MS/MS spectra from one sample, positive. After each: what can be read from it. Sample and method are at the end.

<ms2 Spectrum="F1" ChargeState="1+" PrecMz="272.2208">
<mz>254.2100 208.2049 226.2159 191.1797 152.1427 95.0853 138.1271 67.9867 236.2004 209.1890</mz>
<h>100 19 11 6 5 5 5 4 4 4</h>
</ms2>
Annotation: Likely formula C15H29NO3 ([M+H]+, ion C15H30NO3+). Elutes at 964 s.
Candidates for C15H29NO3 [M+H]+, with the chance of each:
15-amino-15-oxopentadecanoic acid, NC(=O)CCCCCCCCCCCCCC(=O)O (in silico) (16%)
other (84%)
Assigned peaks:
95.0853: C7H11+
138.1271: C9H16N+
152.1427: C10H18N+
191.1797: C14H23+
208.2049: C14H26N+
226.2159: C14H28NO+
236.2004: C15H26NO+
254.2100: C15H28NO2+

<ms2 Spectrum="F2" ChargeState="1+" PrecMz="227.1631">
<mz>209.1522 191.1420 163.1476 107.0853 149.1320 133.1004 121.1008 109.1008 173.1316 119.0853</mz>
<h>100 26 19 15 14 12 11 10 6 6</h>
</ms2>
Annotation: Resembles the [M+H]+ spectrum of Loliolide (CC1(C)CC(O)CC2(C)OC(=O)C=C12, m/z 197.1172); the precursor differs by +C2H6. 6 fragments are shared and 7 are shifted. That gives C13H22O3 ([M+H]+). Treat the relationship as a lead only. Elutes at 965 s.
Assigned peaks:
107.0853: C8H11+
109.1008: C8H13+
119.0853: C9H11+
121.1008: C9H13+
133.1004: C10H13+
149.1320: C11H17+
163.1476: C12H19+
173.1316: C13H17+
191.1420: C13H19O+
209.1522: C13H21O2+

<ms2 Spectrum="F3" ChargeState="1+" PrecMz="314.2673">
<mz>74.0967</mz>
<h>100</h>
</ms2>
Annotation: The ion is C18H36NO3+. Elutes at 983 s.
Assigned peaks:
74.0967: C4H12N+

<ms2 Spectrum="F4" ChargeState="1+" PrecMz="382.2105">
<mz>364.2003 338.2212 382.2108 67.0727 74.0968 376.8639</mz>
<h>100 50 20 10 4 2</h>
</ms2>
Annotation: Likely formula C22H27N3O3 ([M+H]+, ion C22H28N3O3+). Elutes at 990 s.
Assigned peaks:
74.0968: C4H12N+
338.2212: C21H28N3O+
364.2003: C22H26N3O2+
382.2108: C22H28N3O3+ precursor

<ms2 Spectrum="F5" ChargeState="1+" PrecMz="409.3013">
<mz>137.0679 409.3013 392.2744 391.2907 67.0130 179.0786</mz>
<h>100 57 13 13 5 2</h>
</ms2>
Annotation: Likely formula C21H42N2O4 ([M+Na]+, ion C21H42N2NaO4+). Elutes at 1017 s.
Assigned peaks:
137.0679: C5H10N2NaO+
391.2907: C21H40N2NaO3+
409.3013: C21H42N2NaO4+ precursor

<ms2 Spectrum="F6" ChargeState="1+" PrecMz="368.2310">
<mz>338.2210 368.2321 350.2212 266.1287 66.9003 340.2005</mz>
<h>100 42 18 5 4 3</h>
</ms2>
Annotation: Formula only (level 4): C22H29N3O2, [M+H]+. Elutes at 1018 s.
Assigned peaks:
266.1287: C16H16N3O+
338.2210: C21H28N3O+
350.2212: C22H28N3O+
368.2321: C22H30N3O2+ precursor

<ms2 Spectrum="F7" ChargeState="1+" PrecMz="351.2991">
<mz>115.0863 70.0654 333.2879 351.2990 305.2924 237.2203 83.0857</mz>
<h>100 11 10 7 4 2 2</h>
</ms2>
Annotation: The ion is C21H39N2O2+. Elutes at 1019 s.
Assigned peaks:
70.0654: C4H8N+
115.0863: C5H11N2O+
351.2990: C21H39N2O2+ precursor

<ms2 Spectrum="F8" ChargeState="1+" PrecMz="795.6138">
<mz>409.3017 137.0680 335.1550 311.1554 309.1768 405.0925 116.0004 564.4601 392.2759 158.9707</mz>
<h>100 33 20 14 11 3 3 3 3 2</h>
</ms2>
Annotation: Likely formula C21H42N2O4 ([2M+Na]+, ion C42H84N4NaO8+). This ion alone may not settle the call. Elutes at 1019 s.
Assigned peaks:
137.0680: C5H10N2NaO+
311.1554: C10H23N4O7+
335.1550: C12H23N4O7+

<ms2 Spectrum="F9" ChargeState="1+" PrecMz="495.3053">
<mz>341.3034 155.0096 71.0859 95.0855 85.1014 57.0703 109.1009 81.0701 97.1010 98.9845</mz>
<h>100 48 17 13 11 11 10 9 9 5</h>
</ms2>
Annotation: The ion is C24H48O8P+. Class: Glycerophospholipids. Elutes at 1035 s.
Assigned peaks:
57.0703: C4H9+
71.0859: C5H11+
81.0701: C6H9+
85.1014: C6H13+
95.0855: C7H11+
97.1010: C7H13+
98.9845: H4O4P+
109.1009: C8H13+
155.0096: C3H8O5P+
341.3034: C21H41O3+

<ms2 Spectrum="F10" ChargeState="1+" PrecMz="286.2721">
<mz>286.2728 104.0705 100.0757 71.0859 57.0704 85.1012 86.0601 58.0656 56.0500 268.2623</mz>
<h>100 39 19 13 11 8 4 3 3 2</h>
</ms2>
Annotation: Likely formula C17H35NO2 ([M+H]+, ion C17H36NO2+). Elutes at 1038 s.
Candidates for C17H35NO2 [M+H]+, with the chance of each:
4-oxido-4-tridecylmorpholin-4-ium, CCCCCCCCCCCCC[N+]1([O-])CCOCC1 (10%)
other (90%)
Assigned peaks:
56.0500: C3H6N+
57.0704: C4H9+
58.0656: C3H8N+
71.0859: C5H11+
85.1012: C6H13+
86.0601: C4H8NO+
100.0757: C5H10NO+
104.0705: C4H10NO2+
268.2623: C17H34NO+
286.2728: C17H36NO2+ precursor

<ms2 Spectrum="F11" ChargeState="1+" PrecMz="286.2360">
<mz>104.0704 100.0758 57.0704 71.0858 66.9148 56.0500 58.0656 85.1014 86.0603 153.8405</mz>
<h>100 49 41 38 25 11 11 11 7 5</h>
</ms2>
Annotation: Likely formula C16H31NO3 ([M+H]+, ion C16H32NO3+). Elutes at 1041 s.
Assigned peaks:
56.0500: C3H6N+
57.0704: C4H9+
58.0656: C3H8N+
71.0858: C5H11+
85.1014: C6H13+
86.0603: C4H8NO+
100.0758: C5H10NO+
104.0704: C4H10NO2+

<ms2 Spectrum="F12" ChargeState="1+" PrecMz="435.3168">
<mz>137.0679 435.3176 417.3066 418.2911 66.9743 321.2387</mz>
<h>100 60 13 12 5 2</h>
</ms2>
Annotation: Likely formula C23H44N2O4 ([M+Na]+, ion C23H44N2NaO4+). Class: Carboxylic acids and derivatives. Elutes at 1045 s.
Assigned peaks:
137.0679: C5H10N2NaO+
417.3066: C23H42N2NaO3+
418.2911: C23H41NNaO4+
435.3176: C23H44N2NaO4+ precursor

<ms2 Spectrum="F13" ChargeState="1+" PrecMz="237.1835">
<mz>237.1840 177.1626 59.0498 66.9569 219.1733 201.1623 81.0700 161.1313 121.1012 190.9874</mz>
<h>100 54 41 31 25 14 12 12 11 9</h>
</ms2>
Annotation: Likely formula C15H24O2 ([M+H]+, ion C15H25O2+). Elutes at 1047 s.
Candidates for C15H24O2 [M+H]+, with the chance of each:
CC1(C)CCCC2(C)C3CC(=O)OC3CCC12 (7%)
2-(2-adamantyl)propan-2-yl acetate, CC(=O)OC(C)(C)C1C2CC3CC(C2)CC1C3 (5%)
other (88%)
Assigned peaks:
59.0498: C3H7O+
81.0700: C6H9+
121.1012: C9H13+
161.1313: C12H17+
177.1626: C13H21+
219.1733: C15H23O+
237.1840: C15H25O2+ precursor

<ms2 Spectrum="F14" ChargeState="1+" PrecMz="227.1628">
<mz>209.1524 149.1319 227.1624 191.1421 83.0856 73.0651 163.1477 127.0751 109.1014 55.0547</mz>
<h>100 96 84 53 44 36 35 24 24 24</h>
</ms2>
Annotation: The ion is C13H23O3+. Elutes at 1050 s.
Assigned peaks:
55.0547: C4H7+
73.0651: C4H9O+
83.0856: C6H11+
109.1014: C8H13+
127.0751: C7H11O2+
149.1319: C11H17+
163.1477: C12H19+
191.1421: C13H19O+
209.1524: C13H21O2+
227.1624: C13H23O3+ precursor

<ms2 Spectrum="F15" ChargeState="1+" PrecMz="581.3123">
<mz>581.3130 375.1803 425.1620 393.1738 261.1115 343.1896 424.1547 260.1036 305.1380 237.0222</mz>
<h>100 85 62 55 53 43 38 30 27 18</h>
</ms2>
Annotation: Not annotated. Elutes at 1060 s.

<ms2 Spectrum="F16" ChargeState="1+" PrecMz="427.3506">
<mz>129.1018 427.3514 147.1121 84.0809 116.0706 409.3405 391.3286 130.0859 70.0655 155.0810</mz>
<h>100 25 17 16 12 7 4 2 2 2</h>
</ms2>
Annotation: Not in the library, but it fragments like 3-hydroxytetradecanoyl lysine (CCCCCCCCCCCC(O)CC(=O)NC(CCCCN)C(=O)O) offset by +54.0470 = +C4H6. 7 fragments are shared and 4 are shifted. Formula C24H46N2O4, [M+H]+. The scaffold is a hypothesis. Elutes at 1062 s.
Assigned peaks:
84.0809: C5H10N+
129.1018: C6H13N2O+
130.0859: C6H12NO2+
147.1121: C6H15N2O2+
155.0810: C7H11N2O2+
409.3405: C24H45N2O3+
427.3514: C24H47N2O4+ precursor

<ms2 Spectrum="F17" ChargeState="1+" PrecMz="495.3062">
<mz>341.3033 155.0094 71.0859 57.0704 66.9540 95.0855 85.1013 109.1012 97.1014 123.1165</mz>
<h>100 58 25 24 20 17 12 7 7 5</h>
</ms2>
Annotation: The ion is C24H48O8P+. Class: Glycerophospholipids. Elutes at 1077 s.
Assigned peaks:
57.0704: C4H9+
71.0859: C5H11+
85.1013: C6H13+
95.0855: C7H11+
97.1014: C7H13+
109.1012: C8H13+
123.1165: C9H15+
155.0094: C3H8O5P+
341.3033: C21H41O3+

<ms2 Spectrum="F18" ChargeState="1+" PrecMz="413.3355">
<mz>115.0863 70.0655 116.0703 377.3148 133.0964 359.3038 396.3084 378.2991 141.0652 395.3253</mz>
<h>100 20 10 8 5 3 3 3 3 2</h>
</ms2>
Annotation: Likely formula C23H44N2O4 ([M+H]+, ion C23H45N2O4+). Class: Carboxylic acids and derivatives. Elutes at 1083 s.
Assigned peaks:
70.0655: C4H8N+
115.0863: C5H11N2O+
116.0703: C5H10NO2+
133.0964: C5H13N2O2+
377.3148: C23H41N2O2+

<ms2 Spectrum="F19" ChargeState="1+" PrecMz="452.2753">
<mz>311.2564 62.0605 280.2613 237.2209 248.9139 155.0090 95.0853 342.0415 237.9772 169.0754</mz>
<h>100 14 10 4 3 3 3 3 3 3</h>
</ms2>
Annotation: Lipid: LPE 16:1 (C21H42NO7P, [M+H]+). Elutes at 1087 s.
Assigned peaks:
62.0605: C2H8NO+
237.2209: C16H29O+
311.2564: C19H35O3+

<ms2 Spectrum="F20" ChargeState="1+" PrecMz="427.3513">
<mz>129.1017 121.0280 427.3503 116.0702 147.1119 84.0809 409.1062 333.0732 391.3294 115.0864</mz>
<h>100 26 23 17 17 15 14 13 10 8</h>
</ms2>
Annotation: Likely formula C24H46N2O4 ([M+H]+, ion C24H47N2O4+). Class: Carboxylic acids and derivatives. Elutes at 1089 s.
Assigned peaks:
84.0809: C5H10N+
115.0864: C5H11N2O+
116.0702: C5H10NO2+
121.0280: C7H5O2+
129.1017: C6H13N2O+
147.1119: C6H15N2O2+
427.3503: C24H47N2O4+ precursor

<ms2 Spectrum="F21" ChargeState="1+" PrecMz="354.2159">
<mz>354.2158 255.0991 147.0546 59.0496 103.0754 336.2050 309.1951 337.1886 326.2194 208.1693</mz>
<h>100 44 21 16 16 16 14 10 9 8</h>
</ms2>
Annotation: Likely formula C21H27N3O2 ([M+H]+, ion C21H28N3O2+). Elutes at 1091 s.
Assigned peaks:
59.0496: C3H7O+
103.0754: C5H11O2+
147.0546: C8H7N2O+
208.1693: C13H22NO+
255.0991: C14H13N3O2+•
309.1951: C20H25N2O+
354.2158: C21H28N3O2+ precursor

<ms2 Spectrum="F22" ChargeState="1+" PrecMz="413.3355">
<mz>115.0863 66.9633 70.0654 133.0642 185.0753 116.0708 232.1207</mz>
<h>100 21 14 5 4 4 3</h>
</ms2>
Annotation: Likely formula C23H44N2O4 ([M+H]+, ion C23H45N2O4+). Class: Carboxylic acids and derivatives. Elutes at 1105 s.
Assigned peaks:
70.0654: C4H8N+
115.0863: C5H11N2O+
133.0642: C9H9O+

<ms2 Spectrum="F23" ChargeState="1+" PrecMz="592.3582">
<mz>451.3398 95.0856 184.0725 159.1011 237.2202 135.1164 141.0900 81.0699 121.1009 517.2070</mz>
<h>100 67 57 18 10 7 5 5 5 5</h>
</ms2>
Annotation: The ion is C29H55NO9P+. Class: Glycerophospholipids. Elutes at 1114 s.
Assigned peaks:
81.0699: C6H9+
95.0856: C7H11+
121.1009: C9H13+
135.1164: C10H15+
141.0900: C8H13O2+
159.1011: C8H15O3+
184.0725: C5H15NO4P+
237.2202: C16H29O+
451.3398: C27H47O5+

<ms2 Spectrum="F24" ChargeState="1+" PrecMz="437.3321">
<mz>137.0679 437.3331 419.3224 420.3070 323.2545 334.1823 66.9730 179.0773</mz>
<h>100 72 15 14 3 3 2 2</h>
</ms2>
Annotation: Likely formula C23H46N2O4 ([M+Na]+, ion C23H46N2NaO4+). Elutes at 1115 s.
Candidates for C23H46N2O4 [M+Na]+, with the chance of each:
3-hydroxyoctadecanoyl ornithine, CCCCCCCCCCCCCCCC(O)CC(=O)NC(CCCN)C(=O)O (30%)
other (70%)
Assigned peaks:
137.0679: C5H10N2NaO+
419.3224: C23H44N2NaO3+
420.3070: C23H43NNaO4+
437.3331: C23H46N2NaO4+ precursor

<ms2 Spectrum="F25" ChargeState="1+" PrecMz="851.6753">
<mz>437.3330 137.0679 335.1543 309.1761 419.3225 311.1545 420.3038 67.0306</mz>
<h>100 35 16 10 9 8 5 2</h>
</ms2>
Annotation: Likely formula C23H46N2O4 ([2M+Na]+, ion C46H92N4NaO8+). This ion alone may not settle the call. Elutes at 1117 s.
Assigned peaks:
137.0679: C5H10N2NaO+
309.1761: C11H25N4O6+

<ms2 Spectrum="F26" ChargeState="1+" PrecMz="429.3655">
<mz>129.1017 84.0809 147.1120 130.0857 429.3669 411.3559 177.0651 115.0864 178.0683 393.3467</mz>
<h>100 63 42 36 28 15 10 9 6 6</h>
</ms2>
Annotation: Level 3: related to the [M+H]+ ion of 3-hydroxytetradecanoyl lysine, CCCCCCCCCCCC(O)CC(=O)NC(CCCCN)C(=O)O, with +C4H8 (+56.0626 Da). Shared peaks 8, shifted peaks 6. Likely C24H48N2O4, observed as [M+H]+. Probably C4H8 more (longer chain); the site is not known. Elutes at 1121 s.
Assigned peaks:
84.0809: C5H10N+
129.1017: C6H13N2O+
130.0857: C6H12NO2+
147.1120: C6H15N2O2+
393.3467: C24H45N2O2+
411.3559: C24H47N2O3+
429.3669: C24H49N2O4+ precursor

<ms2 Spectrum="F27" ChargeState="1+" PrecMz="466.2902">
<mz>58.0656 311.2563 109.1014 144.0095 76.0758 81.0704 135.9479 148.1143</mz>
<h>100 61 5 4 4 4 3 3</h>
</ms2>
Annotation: Likely formula C22H44NO7P ([M+H]+, ion C22H45NO7P+). Class: Glycerophospholipids. Elutes at 1121 s.
Candidates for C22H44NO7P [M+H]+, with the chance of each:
CCCCCCC=CCCCCCCCC(=O)OCC(O)COP(=O)(O)OCCNC (in silico) (21%)
other (79%)
Assigned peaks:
58.0656: C3H8N+
76.0758: C3H10NO+
109.1014: C8H13+
311.2563: C19H35O3+

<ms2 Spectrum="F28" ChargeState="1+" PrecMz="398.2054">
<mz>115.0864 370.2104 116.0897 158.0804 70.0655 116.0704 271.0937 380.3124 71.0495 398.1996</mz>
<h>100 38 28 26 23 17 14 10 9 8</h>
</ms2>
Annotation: The ion is C22H28N3O4+. Elutes at 1124 s.
Assigned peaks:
70.0655: C4H8N+
71.0495: C4H7O+
115.0864: C5H11N2O+
116.0704: C5H10NO2+
158.0804: C7H12NO3+
271.0937: C14H13N3O3+•
370.2104: C21H28N3O3+

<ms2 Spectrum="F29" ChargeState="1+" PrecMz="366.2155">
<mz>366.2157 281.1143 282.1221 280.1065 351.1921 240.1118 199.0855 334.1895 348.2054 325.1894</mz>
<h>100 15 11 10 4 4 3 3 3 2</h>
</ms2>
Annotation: The ion is C22H28N3O2+. Elutes at 1128 s.
Assigned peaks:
199.0855: C12H11N2O+
240.1118: C14H14N3O+
280.1065: C16H14N3O2+
281.1143: C16H15N3O2+•
282.1221: C16H16N3O2+
325.1894: C20H25N2O2+
334.1895: C21H24N3O+
348.2054: C22H26N3O+
351.1921: C21H25N3O2+•
366.2157: C22H28N3O2+ precursor

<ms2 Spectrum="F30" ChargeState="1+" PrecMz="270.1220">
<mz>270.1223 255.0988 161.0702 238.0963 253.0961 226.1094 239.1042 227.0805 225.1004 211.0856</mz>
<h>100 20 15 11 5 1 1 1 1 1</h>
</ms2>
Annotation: Likely formula C15H15N3O2 ([M+H]+, ion C15H16N3O2+). Elutes at 1129 s.
Assigned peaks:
161.0702: C9H9N2O+
238.0963: C14H12N3O+
253.0961: C15H13N2O2+
255.0988: C14H13N3O2+•
270.1223: C15H16N3O2+ precursor

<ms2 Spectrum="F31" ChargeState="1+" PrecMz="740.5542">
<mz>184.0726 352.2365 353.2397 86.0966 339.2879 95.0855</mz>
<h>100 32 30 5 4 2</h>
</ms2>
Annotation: [M+H]+ of PC O-34:4, C42H78NO7P (rule-based lipid annotation). Elutes at 1132 s.
Assigned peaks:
86.0966: C5H12N+
184.0726: C5H15NO4P+

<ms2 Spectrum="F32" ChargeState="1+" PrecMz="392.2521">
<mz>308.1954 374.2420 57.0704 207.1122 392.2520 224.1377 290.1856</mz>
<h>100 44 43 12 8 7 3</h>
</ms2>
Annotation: Ion formula probably C21H34N3O4+. Elutes at 1135 s.
Assigned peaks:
57.0704: C4H9+
207.1122: C11H15N2O2+
308.1954: C16H26N3O3+
374.2420: C21H32N3O3+
392.2520: C21H34N3O4+ precursor

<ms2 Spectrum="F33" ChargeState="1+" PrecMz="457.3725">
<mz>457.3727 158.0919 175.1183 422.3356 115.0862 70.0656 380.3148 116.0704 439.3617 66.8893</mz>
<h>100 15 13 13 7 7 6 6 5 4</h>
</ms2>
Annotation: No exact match. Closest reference: 3-hydroxyhexadecanoyl arginine, CCCCCCCCCCCCCC(O)CC(=O)NC(CCCNC(=N)N)C(=O)O ([M+H]+ 429.3435), shifted by +28.0313 (+C2H4). 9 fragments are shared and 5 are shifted. Ion C24H49N4O4+, neutral C24H48N4O4. Likely change: C2H4 more (chain two carbons longer, or two methyls). The link is tentative. Elutes at 1142 s.
Assigned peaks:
70.0656: C4H8N+
115.0862: C5H11N2O+
116.0704: C5H10NO2+
158.0919: C6H12N3O2+
175.1183: C6H15N4O2+
380.3148: C23H42NO3+
422.3356: C24H44N3O3+
439.3617: C24H47N4O3+
457.3727: C24H49N4O4+ precursor

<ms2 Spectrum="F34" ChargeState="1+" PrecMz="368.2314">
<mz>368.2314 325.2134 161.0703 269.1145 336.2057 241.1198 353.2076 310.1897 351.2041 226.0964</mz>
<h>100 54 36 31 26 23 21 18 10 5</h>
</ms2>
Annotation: The ion is C22H30N3O2+. Elutes at 1148 s.
Assigned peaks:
161.0703: C9H9N2O+
226.0964: C13H12N3O+
241.1198: C14H15N3O+•
269.1145: C15H15N3O2+•
310.1897: C19H24N3O+
325.2134: C20H27N3O+•
336.2057: C21H26N3O+
368.2314: C22H30N3O2+ precursor

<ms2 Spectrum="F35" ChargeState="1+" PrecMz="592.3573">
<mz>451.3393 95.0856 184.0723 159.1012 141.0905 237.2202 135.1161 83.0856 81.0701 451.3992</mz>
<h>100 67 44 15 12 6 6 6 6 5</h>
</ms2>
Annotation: The ion is C29H55NO9P+. Class: Glycerophospholipids. Elutes at 1149 s.
Assigned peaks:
81.0701: C6H9+
83.0856: C6H11+
95.0856: C7H11+
135.1161: C10H15+
141.0905: C8H13O2+
159.1012: C8H15O3+
184.0723: C5H15NO4P+
237.2202: C16H29O+
451.3393: C27H47O5+

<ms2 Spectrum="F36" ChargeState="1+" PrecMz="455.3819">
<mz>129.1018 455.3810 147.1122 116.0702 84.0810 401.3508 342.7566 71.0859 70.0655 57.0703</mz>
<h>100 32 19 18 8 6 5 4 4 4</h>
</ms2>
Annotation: Likely formula C26H50N2O4 ([M+H]+, ion C26H51N2O4+). Elutes at 1152 s.
Assigned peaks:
71.0859: C5H11+
84.0810: C5H10N+
116.0702: C5H10NO2+
129.1018: C6H13N2O+
147.1122: C6H15N2O2+
401.3508: C26H45N2O+
455.3810: C26H51N2O4+ precursor

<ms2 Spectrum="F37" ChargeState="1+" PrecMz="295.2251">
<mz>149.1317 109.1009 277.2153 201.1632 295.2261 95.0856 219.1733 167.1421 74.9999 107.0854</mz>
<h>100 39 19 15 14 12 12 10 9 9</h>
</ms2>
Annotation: The ion is C18H31O3+. Elutes at 1158 s.
Assigned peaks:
95.0856: C7H11+
107.0854: C8H11+
109.1009: C8H13+
149.1317: C11H17+
167.1421: C11H19O+
201.1632: C15H21+
219.1733: C15H23O+
277.2153: C18H29O2+
295.2261: C18H31O3+ precursor

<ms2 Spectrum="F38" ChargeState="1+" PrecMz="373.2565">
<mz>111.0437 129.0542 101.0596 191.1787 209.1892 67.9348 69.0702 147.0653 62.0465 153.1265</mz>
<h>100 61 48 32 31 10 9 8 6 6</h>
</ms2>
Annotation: Likely formula C20H36O6 ([M+H]+, ion C20H37O6+). Elutes at 1162 s.
Assigned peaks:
69.0702: C5H9+
101.0596: C5H9O2+
111.0437: C6H7O2+
129.0542: C6H9O3+
147.0653: C6H11O4+
153.1265: C10H17O+
191.1787: C14H23+
209.1892: C14H25O+

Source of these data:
Sample origin: Pseudovibrio ascidiaceicola
Acquired on: Q Exactive Plus
Preparation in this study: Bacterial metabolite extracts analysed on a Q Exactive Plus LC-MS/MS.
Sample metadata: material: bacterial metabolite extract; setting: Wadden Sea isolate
Title: microbeMASST submission MPI Bremen
Repository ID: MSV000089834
